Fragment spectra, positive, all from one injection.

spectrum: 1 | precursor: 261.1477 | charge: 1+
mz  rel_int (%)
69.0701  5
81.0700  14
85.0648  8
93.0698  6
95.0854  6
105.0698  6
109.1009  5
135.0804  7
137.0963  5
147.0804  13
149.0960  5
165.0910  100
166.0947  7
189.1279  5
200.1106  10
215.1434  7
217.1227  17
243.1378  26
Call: Composition C16H21O3+; not identified further. Class: Benzopyrans. Confidence 1.00. Eluted at 233 s.
Fragment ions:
  69.0701 C5H9+
  81.0700 C6H9+
  85.0648 C5H9O+
  93.0698 C7H9+
  95.0854 C7H11+
  105.0698 C8H9+
  109.1009 C8H13+
  135.0804 C9H11O+
  137.0963 C9H13O+
  147.0804 C10H11O+
  149.0960 C10H13O+
  165.0910 C10H13O2+
  189.1279 C13H17O+
  215.1434 C15H19O+
  217.1227 C14H17O2+
  243.1378 C16H19O2+

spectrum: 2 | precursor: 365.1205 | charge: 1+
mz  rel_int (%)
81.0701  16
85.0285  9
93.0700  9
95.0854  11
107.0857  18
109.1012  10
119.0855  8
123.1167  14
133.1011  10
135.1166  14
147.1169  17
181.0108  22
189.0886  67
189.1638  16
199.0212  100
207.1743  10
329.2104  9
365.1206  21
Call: Ion C16H22NaO8+, likely [M+Na]+ of C16H22O8; structure open. Confidence 0.97. Eluted at 227 s.
Fragment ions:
  81.0701 C6H9+
  85.0285 C4H5O2+
  93.0700 C7H9+
  95.0854 C7H11+
  107.0857 C8H11+
  109.1012 C8H13+
  119.0855 C9H11+
  123.1167 C9H15+
  133.1011 C10H13+
  135.1166 C10H15+
  147.1169 C11H15+
  181.0108 C6H6NaO5+
  189.0886 C10H14NaO2+
  199.0212 C6H8NaO6+
  365.1206 C16H22NaO8+ precursor

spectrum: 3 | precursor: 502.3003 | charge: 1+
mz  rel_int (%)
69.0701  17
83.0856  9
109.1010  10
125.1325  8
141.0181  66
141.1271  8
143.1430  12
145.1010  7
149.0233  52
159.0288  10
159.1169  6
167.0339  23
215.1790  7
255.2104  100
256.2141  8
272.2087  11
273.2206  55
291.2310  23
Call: Ion C25H44NO9+, likely [M+NH4]+ of C25H40O9; structure open. Confidence 0.95. Eluted at 244 s.
Fragment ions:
  69.0701 C5H9+
  83.0856 C6H11+
  109.1010 C8H13+
  125.1325 C9H17+
  141.0181 C6H5O4+
  141.1271 C9H17O+
  143.1430 C9H19O+
  145.1010 C11H13+
  149.0233 C8H5O3+
  159.0288 C6H7O5+
  159.1169 C12H15+
  167.0339 C8H7O4+
  215.1790 C16H23+
  255.2104 C19H27+
  273.2206 C19H29O+
  291.2310 C19H31O2+

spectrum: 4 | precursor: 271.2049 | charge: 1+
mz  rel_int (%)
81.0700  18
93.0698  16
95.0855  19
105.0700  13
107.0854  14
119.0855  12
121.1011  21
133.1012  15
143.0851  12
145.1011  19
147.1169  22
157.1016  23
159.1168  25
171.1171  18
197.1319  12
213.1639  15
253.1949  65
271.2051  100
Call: Composition C19H27O+; not identified further. Class: Steroids and steroid derivatives. Confidence 1.00. Eluted at 231 s.
Fragment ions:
  81.0700 C6H9+
  93.0698 C7H9+
  95.0855 C7H11+
  105.0700 C8H9+
  107.0854 C8H11+
  119.0855 C9H11+
  121.1011 C9H13+
  133.1012 C10H13+
  143.0851 C11H11+
  145.1011 C11H13+
  147.1169 C11H15+
  157.1016 C12H13+
  159.1168 C12H15+
  171.1171 C13H15+
  197.1319 C15H17+
  213.1639 C16H21+
  253.1949 C19H25+
  271.2051 C19H27O+ precursor

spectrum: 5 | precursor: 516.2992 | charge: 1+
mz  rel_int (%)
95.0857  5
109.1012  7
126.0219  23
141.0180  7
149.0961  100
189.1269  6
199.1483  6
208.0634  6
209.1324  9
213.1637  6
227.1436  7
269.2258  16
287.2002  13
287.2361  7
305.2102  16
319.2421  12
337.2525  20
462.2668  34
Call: [M+H]+ of C26H45NO7S: Taurocholic acid, CC(CCC(=O)NCCS(=O)(=O)O)C1CCC2C3C(O)CC4CC(O)CCC4(C)C3CC(O)C12C, or an isomer much like it. Class: Steroids and steroid derivatives. Confidence 0.90. Eluted at 236 s.
Fragment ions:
  95.0857 C7H11+
  109.1012 C8H13+
  126.0219 C2H8NO3S+
  141.0180 C6H5O4+
  149.0961 C10H13O+
  189.1269 C13H17O+
  199.1483 C15H19+
  208.0634 C7H14NO4S+
  209.1324 C16H17+
  213.1637 C16H21+
  227.1436 C16H19O+
  269.2258 C20H29+
  287.2002 C19H27O2+
  287.2361 C20H31O+
  305.2102 C19H29O3+
  319.2421 C24H31+
  337.2525 C24H33O+
  462.2668 C26H40NO4S+
Possible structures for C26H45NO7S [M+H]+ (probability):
  Taurocholic acid, CC(CCC(=O)NCCS(=O)(=O)O)C1CCC2C3C(O)CC4CC(O)CCC4(C)C3CC(O)C12C: 17%
  CC(CCC(=O)NCCS(=O)(=O)O)C1CCC2C3(O)CCC4CC(O)CCC4(C)C3CC(O)C12C: 10%
  CC(CCC(=O)NCCS(=O)(=O)O)C1CCC2C3CC(O)C4CC(O)CCC4(C)C3CC(O)C12C: 3%
  something else: 70%

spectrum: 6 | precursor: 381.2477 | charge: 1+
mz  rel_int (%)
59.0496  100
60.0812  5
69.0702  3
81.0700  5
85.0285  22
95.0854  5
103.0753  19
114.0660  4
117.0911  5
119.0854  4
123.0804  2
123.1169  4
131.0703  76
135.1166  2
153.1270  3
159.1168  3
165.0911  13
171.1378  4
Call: Ion C18H37O8+, likely [M+H]+ of C18H36O8; structure open. Class: Organooxygen compounds. Confidence 0.92. Eluted at 234 s.
Fragment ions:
  59.0496 C3H7O+
  81.0700 C6H9+
  85.0285 C4H5O2+
  95.0854 C7H11+
  103.0753 C5H11O2+
  117.0911 C6H13O2+
  131.0703 C6H11O3+
  165.0911 C10H13O2+
Possible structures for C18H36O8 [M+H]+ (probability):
  CC(O)COC(C)COC(C)COC(C)COC(C)COC(C)C(=O)O (in silico): 18%
  CC(O)COC(C)COC(C)COC(C)C(=O)OC(C)COC(C)CO: 5%
  CC(O)COC(C)COC(C)COC(C)COC(C)COCCC(=O)O: 3%
  something else: 74%

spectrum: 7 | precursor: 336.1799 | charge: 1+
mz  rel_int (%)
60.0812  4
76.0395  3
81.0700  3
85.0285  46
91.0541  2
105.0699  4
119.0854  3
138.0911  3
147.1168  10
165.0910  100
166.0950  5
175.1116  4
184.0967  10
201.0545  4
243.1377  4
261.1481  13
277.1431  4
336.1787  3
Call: Composition C18H26NO5+; not identified further. Confidence 1.00. Eluted at 236 s.
Fragment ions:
  85.0285 C4H5O2+
  147.1168 C11H15+
  165.0910 C10H13O2+
  184.0967 C9H14NO3+
  261.1481 C16H21O3+
  336.1787 C18H26NO5+ precursor

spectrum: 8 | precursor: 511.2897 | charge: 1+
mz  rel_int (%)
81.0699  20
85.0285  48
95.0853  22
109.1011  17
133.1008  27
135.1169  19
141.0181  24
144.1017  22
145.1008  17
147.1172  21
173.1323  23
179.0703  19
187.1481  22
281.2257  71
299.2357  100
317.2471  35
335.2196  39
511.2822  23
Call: Ion C27H43O9+, likely [M+H]+ of C27H42O9; structure open. Class: Steroids and steroid derivatives. Confidence 0.91. Eluted at 243 s.
Fragment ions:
  81.0699 C6H9+
  85.0285 C4H5O2+
  95.0853 C7H11+
  109.1011 C8H13+
  133.1008 C10H13+
  135.1169 C10H15+
  141.0181 C6H5O4+
  145.1008 C11H13+
  147.1172 C11H15+
  173.1323 C13H17+
  179.0703 C10H11O3+
  187.1481 C14H19+
  281.2257 C21H29+
  299.2357 C21H31O+
  317.2471 C21H33O2+

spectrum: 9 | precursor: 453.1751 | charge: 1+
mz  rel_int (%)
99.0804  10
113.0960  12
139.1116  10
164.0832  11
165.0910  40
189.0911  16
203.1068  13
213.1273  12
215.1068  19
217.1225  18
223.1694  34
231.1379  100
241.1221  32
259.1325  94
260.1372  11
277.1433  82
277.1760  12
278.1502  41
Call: Ion C22H29O10+, likely [M+H]+ of C22H28O10; structure open. Confidence 0.85. Eluted at 233 s.
Fragment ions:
  99.0804 C6H11O+
  113.0960 C7H13O+
  139.1116 C9H15O+
  164.0832 C10H12O2+•
  165.0910 C10H13O2+
  189.0911 C12H13O2+
  203.1068 C13H15O2+
  213.1273 C15H17O+
  215.1068 C14H15O2+
  217.1225 C14H17O2+
  223.1694 C14H23O2+
  231.1379 C15H19O2+
  241.1221 C16H17O2+
  259.1325 C16H19O3+
  277.1433 C16H21O4+
  278.1502 C16H22O4+•

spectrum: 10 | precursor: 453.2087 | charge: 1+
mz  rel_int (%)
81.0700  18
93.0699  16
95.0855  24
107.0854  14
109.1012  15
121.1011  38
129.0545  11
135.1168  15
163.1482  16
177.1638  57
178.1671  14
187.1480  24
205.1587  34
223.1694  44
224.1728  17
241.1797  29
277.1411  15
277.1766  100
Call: Ion C21H34NaO9+, likely [M+Na]+ of C21H34O9; structure open. Confidence 0.98. Eluted at 240 s.
Fragment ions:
  81.0700 C6H9+
  93.0699 C7H9+
  95.0855 C7H11+
  107.0854 C8H11+
  109.1012 C8H13+
  121.1011 C9H13+
  129.0545 C6H9O3+
  135.1168 C10H15+
  163.1482 C12H19+
  177.1638 C13H21+
  187.1480 C14H19+
  205.1587 C14H21O+
  223.1694 C14H23O2+
  241.1797 C14H25O3+
  277.1411 C14H22NaO4+
  277.1766 C15H26NaO3+

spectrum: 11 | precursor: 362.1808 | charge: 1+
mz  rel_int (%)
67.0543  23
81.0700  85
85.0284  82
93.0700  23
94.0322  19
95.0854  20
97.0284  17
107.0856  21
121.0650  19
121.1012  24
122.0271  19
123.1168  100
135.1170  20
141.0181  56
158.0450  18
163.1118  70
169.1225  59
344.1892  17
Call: Ion C16H28NO8+, likely [M+NH4]+ of C16H24O8; structure open. Confidence 0.97. Eluted at 234 s.
Fragment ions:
  67.0543 C5H7+
  81.0700 C6H9+
  85.0284 C4H5O2+
  93.0700 C7H9+
  95.0854 C7H11+
  97.0284 C5H5O2+
  107.0856 C8H11+
  121.0650 C8H9O+
  121.1012 C9H13+
  123.1168 C9H15+
  135.1170 C10H15+
  141.0181 C6H5O4+
  158.0450 C6H8NO4+
  163.1118 C11H15O+
  169.1225 C10H17O2+

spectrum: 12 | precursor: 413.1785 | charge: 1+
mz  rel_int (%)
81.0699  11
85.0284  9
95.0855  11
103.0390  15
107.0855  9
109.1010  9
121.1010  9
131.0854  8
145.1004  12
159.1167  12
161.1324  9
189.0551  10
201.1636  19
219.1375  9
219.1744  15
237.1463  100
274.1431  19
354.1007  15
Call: Ion C18H30NaO9+, likely [M+Na]+ of C18H30O9; structure open. Another ion of the same compound would help confirm this. Confidence 0.91. Eluted at 236 s.
Fragment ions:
  81.0699 C6H9+
  85.0284 C4H5O2+
  95.0855 C7H11+
  103.0390 C4H7O3+
  107.0855 C8H11+
  109.1010 C8H13+
  121.1010 C9H13+
  131.0854 C10H11+
  145.1004 C11H13+
  159.1167 C12H15+
  161.1324 C12H17+
  189.0551 C11H9O3+
  201.1636 C15H21+
  219.1375 C14H19O2+
  219.1744 C15H23O+
  237.1463 C12H22NaO3+

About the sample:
Species: Homo sapiens
MS platform: Q Exactive
Study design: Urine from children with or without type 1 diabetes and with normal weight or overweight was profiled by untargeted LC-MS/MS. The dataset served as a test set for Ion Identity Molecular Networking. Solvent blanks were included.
Material: urine
Method: C18 RP-UHPLC, positive mode, Q Exactive
Title: IIN - Seed Urine Data
MassIVE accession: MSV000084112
